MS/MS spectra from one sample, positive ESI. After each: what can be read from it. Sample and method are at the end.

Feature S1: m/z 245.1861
69.0702|5 = C5H9+, 86.0966|100 = C5H12N+, 87.0999|5, 107.0857|5 = C8H11+, 121.1014|4 = C9H13+, 125.0964|6 = C8H13O+, 132.1022|5 = C6H14NO2+, 163.1482|5, 169.0861|5, 193.1228|8, 210.1491|6 = C12H20NO2+ (H2O + NH3 lost), 211.1332|15, 228.1595|12 = C12H22NO3+ (NH3 lost), 245.1859|5 = C12H25N2O3+ precursor
-> C12H25N2O3+; most likely C12H24N2O3 as [M+H]+. No structure assigned. Eluted at 2.9 min.
Ranked candidates for C12H24N2O3 [M+H]+: 5% H-Leu-Ile-OH, CCC(C)C(NC(=O)C(N)CC(C)C)C(=O)O; 5% Leucylleucine, CC(C)CC(N)C(=O)NC(CC(C)C)C(=O)O; 90% none of these

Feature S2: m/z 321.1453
124.0759|7 = C7H10NO+, 133.0650|50 = C9H9O+, 147.0807|9 = C10H11O+, 173.0963|12 = C12H13O+, 180.1020|17 = C10H14NO2+, 196.0971|11 = C10H14NO3+, 239.1066|6, 243.1130|18 = C14H15N2O2+ (C2H6O3 lost), 257.1284|17 = C15H17N2O2+ (CH2O2 + H2O lost), 258.1124|23 = C15H16NO3+ (CH5NO2 lost), 285.1234|100 = C16H17N2O3+ (2 H2O lost), 286.1266|20, 303.1338|20 = C16H19N2O4+ (H2O lost), 304.1180|8 = C16H18NO5+ (NH3 lost)
-> Ion formula probably C16H21N2O5+. Eluted at 3.0 min.

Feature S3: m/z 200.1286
55.0547|11 = C4H7+, 71.0495|4 = C4H7O+, 83.0857|18 = C6H11+, 86.0965|32 = C5H12N+, 126.0916|100 = C7H12NO+ (C3H6O2 lost), 127.0949|8, 132.1022|12 = C6H14NO2+ (C4H4O lost), 200.1286|43 = C10H18NO3+ precursor
-> Ion formula C10H18NO3+; adduct and structure open. Eluted at 3.1 min.

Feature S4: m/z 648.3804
69.0339|11 = C4H5O+, 73.0287|5 = C3H5O2+, 83.0493|7 = C5H7O+, 87.0442|31 = C4H7O2+, 89.0598|100 = C4H9O2+, 99.0441|27 = C5H7O2+, 111.0443|13 = C6H7O2+, 125.0600|7 = C7H9O2+, 129.0547|5 = C6H9O3+, 131.0705|5 = C6H11O3+, 133.0862|53 = C6H13O3+, 134.0894|4, 155.0705|13 = C8H11O3+, 177.1125|6 = C8H17O4+
-> C28H58NO15+; most likely C28H54O15 as [M+NH4]+. No structure assigned. Eluted at 2.8 min.
Ranked candidates for C28H54O15 [M+NH4]+: 14% OCCOCCOCCOCCOCCOCCOC1COC2C(OCCOCCOCCOCCOCCO)COC12 (in silico); 86% none of these

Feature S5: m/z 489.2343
60.0561|16, 70.0655|35 = C4H8N+, 72.0811|76 = C4H10N+, 86.0966|12 = C5H12N+, 97.0761|16 = C5H9N2+, 113.0711|15 = C5H9N2O+, 114.1028|100 = C5H12N3+, 131.1294|40 = C5H15N4+, 147.1245|10 = C5H15N4O+, 271.0963|14 = C16H15O4+, 313.1072|30 = C18H17O5+, 331.1171|10, 341.1021|12 = C19H17O6+, 489.2346|66 = C24H33N4O7+ precursor
-> C24H33N4O7+; most likely C24H32N4O7 as [M+H]+. No structure assigned. Eluted at 2.8 min.

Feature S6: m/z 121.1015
62.9295|5, 67.0546|27 = C5H7+ (C4H6 lost), 70.0130|4, 79.0181|8, 79.0545|60 = C6H7+ (C3H6 lost), 81.0701|3 = C6H9+ (C3H4 lost), 91.0542|10 = C7H7+ (C2H6 lost), 93.0448|5, 93.0700|76 = C7H9+ (C2H4 lost), 94.0733|7, 95.0491|5, 95.0857|5 = C7H11+ (C2H2 lost), 105.0701|25 = C8H9+ (CH4 lost), 121.1014|100 = C9H13+ precursor
-> Ion formula C9H13+; adduct and structure open. Possibly formed in the source. Eluted at 2.6 min.

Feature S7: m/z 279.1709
69.0703|6 = C5H9+, 86.0966|100 = C5H12N+, 87.1000|5, 97.1013|6 = C7H13+, 120.0811|8 = C8H10N+, 125.0965|8 = C8H13O+, 166.0535|4, 166.0864|9 = C9H12NO2+, 171.1019|5 = C9H15O3+, 189.1126|8, 214.1440|6 = C11H20NO3+ (C4H3N lost), 227.1281|16, 245.1386|15
-> C15H23N2O3+; most likely C15H22N2O3 as [M+H]+. No structure assigned. Class: Carboxylic acids and derivatives. Eluted at 3.0 min.
Ranked candidates for C15H22N2O3 [M+H]+: 6% H-Leu-Phe-OH, CC(C)CC(N)C(=O)NC(Cc1ccccc1)C(=O)O; 4% H-Ile-Phe, CCC(C)C(N)C(=O)NC(Cc1ccccc1)C(=O)O; 90% none of these

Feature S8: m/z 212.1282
55.0548|18 = C4H7+, 81.0700|16 = C6H9+, 83.0857|23 = C6H11+, 93.0700|20 = C7H9+, 107.0857|16 = C8H11+, 109.0650|15 = C7H9O+, 121.1015|16 = C9H13+ (C2H5NO3 lost), 125.0793|17, 126.0916|22 = C7H12NO+ (C4H6O2 lost), 153.0912|19 = C9H13O2+ (C2H5NO lost), 166.1228|32 = C10H16NO+ (CH2O2 lost), 167.1068|19 = C10H15O2+ (CH3NO lost), 194.1181|100 = C11H16NO2+ (H2O lost), 212.1284|54 = C11H18NO3+ precursor
-> Ion formula C11H18NO3+; adduct and structure open. Eluted at 2.9 min.

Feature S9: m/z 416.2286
70.0655|52, 72.0811|100, 86.0965|97, 89.0598|40 = C4H9O2+, 99.0441|50 = C5H7O2+, 103.0391|33 = C4H7O3+, 116.0708|34, 119.0859|22 = C9H11+, 271.1692|31 = C18H23O2+, 289.1801|36 = C18H25O3+, 317.1750|71 = C19H25O4+ (CH9NO4 lost), 345.1696|54 = C20H25O5+ (H9NO3 lost), 363.1815|46 = C20H27O6+ (2 H2O + NH3 lost), 381.1907|85 = C20H29O7+ (H2O + NH3 lost)
-> Ion formula C20H34NO8+; adduct and structure open. Eluted at 2.6 min.

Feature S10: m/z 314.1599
55.0547|15 = C4H7+, 83.0857|28 = C6H11+, 126.0916|100 = C7H12NO+, 127.0949|8, 196.1337|5 = C11H18NO2+, 236.1282|15 = C13H18NO3+ (C2H6O3 lost), 250.1438|6 = C14H20NO3+ (CH2O2 + H2O lost), 278.1388|12 = C15H20NO4+ (2 H2O lost), 296.1494|10 = C15H22NO5+ (H2O lost), 314.1599|14 = C15H24NO6+ precursor
-> Ion formula C15H24NO6+; adduct and structure open. Eluted at 3.1 min.

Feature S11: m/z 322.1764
72.0811|26 = C4H10N+, 84.0446|6 = C4H6NO+, 114.0552|10 = C5H8NO2+, 120.0810|32 = C8H10N+, 124.0760|100 = C7H10NO+, 129.1025|63 = C6H13N2O+, 136.0761|14 = C8H10NO+, 142.0502|26 = C6H8NO3+, 150.0551|8 = C8H8NO2+, 154.0865|10 = C8H12NO2+, 157.0973|16 = C7H13N2O2+, 166.0865|30 = C9H12NO2+, 211.1052|7, 227.0792|7
-> C16H24N3O4+; most likely C16H23N3O4 as [M+H]+. No structure assigned. Eluted at 2.5 min.

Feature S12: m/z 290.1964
81.0701|33 = C6H9+, 95.0856|53 = C7H11+, 97.0650|57 = C6H9O+, 99.0442|100 = C5H7O2+, 107.0857|29 = C8H11+, 109.0650|31 = C7H9O+, 109.1013|32 = C8H13+, 123.0806|50 = C8H11O+, 133.1015|29 = C10H13+, 166.0863|39, 170.1177|40 = C9H16NO2+, 230.1211|60, 237.1486|62 = C14H21O3+ (2 H2O + NH3 lost), 244.1365|33
-> Ion formula C14H28NO5+; adduct and structure open. Eluted at 3.1 min.

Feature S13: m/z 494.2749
71.0495|31 = C4H7O+, 99.0441|100 = C5H7O2+, 139.0757|9 = C8H11O2+, 157.1013|9 = C12H13+, 171.1170|15 = C13H15+, 197.1329|9 = C15H17+, 199.1485|11 = C15H19+, 239.1431|9 = C17H19O+, 247.1331|16 = C15H19O3+, 361.2008|15 = C21H29O5+, 459.2380|39 = C26H35O7+ (H2O + NH3 lost), 460.2414|9, 477.2483|42 = C26H37O8+ (NH3 lost), 478.2517|14
-> C26H40NO8+; most likely C26H36O8 as [M+NH4]+. No structure assigned. Eluted at 3.2 min.

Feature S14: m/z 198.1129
110.0602|9 = C6H8NO+ (C4H8O2 lost), 124.0760|100 = C7H10NO+ (C3H6O2 lost), 125.0793|8, 138.0917|18 = C8H12NO+ (C2H4O2 lost), 166.0864|15 = C9H12NO2+ (CH4O lost), 180.1022|4 = C10H14NO2+ (H2O lost), 198.1129|54 = C10H16NO3+ precursor
-> C10H16NO3+; most likely C10H15NO3 as [M+H]+. No structure assigned. Eluted at 2.9 min.
Ranked candidates for C10H15NO3 [M+H]+: 7% 2-Carbomethoxytropinone, COC(=O)C1C(=O)CC2CCC1N2C; 3% (4-ethyl-1-methyl-5-oxo-2H-pyrrol-2-yl) propanoate, CCC(=O)OC1C=C(CC)C(=O)N1C; 90% none of these

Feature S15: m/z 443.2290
60.0561|16, 72.0811|66 = C4H10N+, 97.0761|13 = C5H9N2+, 107.0493|8 = C7H7O+, 114.1028|100 = C5H12N3+, 115.1061|5, 131.1295|51 = C5H15N4+, 225.0912|15 = C15H13O2+, 260.1284|6 = C15H18NO3+, 267.1017|12 = C17H15O3+, 319.1767|5 = C16H23N4O3+, 443.2292|71 = C23H31N4O5+ precursor
-> C23H31N4O5+; most likely C23H30N4O5 as [M+H]+. No structure assigned. Eluted at 2.9 min.

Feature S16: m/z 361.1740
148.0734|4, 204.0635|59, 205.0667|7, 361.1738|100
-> No confident match or formula. Eluted at 3.1 min.

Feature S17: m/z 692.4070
69.0338|12 = C4H5O+, 83.0493|5 = C5H7O+, 87.0442|30 = C4H7O2+, 89.0598|100 = C4H9O2+, 99.0441|25 = C5H7O2+, 111.0442|10 = C6H7O2+, 125.0600|7 = C7H9O2+, 131.0706|6 = C6H11O3+, 133.0862|43 = C6H13O3+, 137.0600|4 = C8H9O2+, 155.0703|12 = C8H11O3+, 173.0813|4 = C8H13O4+, 177.1124|6 = C8H17O4+
-> C30H62NO16+; most likely C30H58O16 as [M+NH4]+. No structure assigned. Eluted at 2.8 min.

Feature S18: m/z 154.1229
67.0547|3 = C5H7+ (C4H9NO lost), 72.9374|3, 81.0701|3 = C6H9+ (C3H7NO lost), 93.0701|2 = C7H9+ (C2H7NO lost), 95.0493|3 = C6H7O+ (C3H9N lost), 95.0856|8 = C7H11+ (C2H5NO lost), 97.0650|4 = C6H9O+ (C3H7N lost), 109.0650|4 = C7H9O+ (C2H7N lost), 109.1014|2 = C8H13+ (CH3NO lost), 111.0807|2 = C7H11O+ (C2H5N lost), 113.9639|6, 126.0917|2 = C7H12NO+ (C2H4 lost), 131.9746|2, 154.1229|100 = C9H16NO+ precursor
-> Ion formula C9H16NO+; adduct and structure open. Eluted at 2.6 min.
Ranked candidates for C9H17NO2 [M+H-H2O]+: 28% gabapentin, NCC1(CC(=O)O)CCCCC1; 72% none of these

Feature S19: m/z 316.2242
86.0966|100 = C5H12N+, 99.0441|8 = C5H7O2+, 107.0856|6 = C8H11+, 132.1022|10 = C6H14NO2+, 153.0913|8 = C9H13O2+, 157.1337|95 = C8H17N2O+, 158.1370|9, 185.1288|31 = C9H17N2O2+, 188.0711|10, 205.0975|6, 245.1860|5 = C12H25N2O3+ (C3H5NO lost), 265.1436|7, 281.1388|7, 283.1541|14
-> C15H30N3O4+; most likely C15H29N3O4 as [M+H]+. No structure assigned. Eluted at 2.7 min.
Ranked candidates for C15H29N3O4 [M+H]+: 8% Ala-Ile-Ile, CCC(C)C(NC(=O)C(NC(=O)C(C)N)C(C)CC)C(=O)O; 6% Ala-Ile-Leu, CCC(C)C(NC(=O)C(C)N)C(=O)NC(CC(C)C)C(=O)O; 5% Ala-Leu-Ile, CCC(C)C(NC(=O)C(CC(C)C)NC(=O)C(C)N)C(=O)O; 3% Ala-Leu-Leu, CC(C)CC(NC(=O)C(CC(C)C)NC(=O)C(C)N)C(=O)O; 78% none of these

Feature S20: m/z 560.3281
69.0338|12 = C4H5O+, 73.0288|7 = C3H5O2+, 83.0493|7 = C5H7O+, 86.0965|6, 87.0442|37 = C4H7O2+, 89.0598|100 = C4H9O2+, 99.0442|34 = C5H7O2+, 111.0443|16 = C6H7O2+, 125.0600|8 = C7H9O2+, 131.0704|6 = C6H11O3+, 133.0862|52 = C6H13O3+, 155.0705|16 = C8H11O3+, 173.0812|8 = C8H13O4+, 177.1125|9 = C8H17O4+
-> C24H50NO13+; most likely C24H46O13 as [M+NH4]+. No structure assigned. Eluted at 2.7 min.

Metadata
Species: Homo sapiens
Acquired on: Q Exactive
Study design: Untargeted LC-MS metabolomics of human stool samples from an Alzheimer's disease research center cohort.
This injection: material: stool
Study: U19 Stanford ADRC Samples
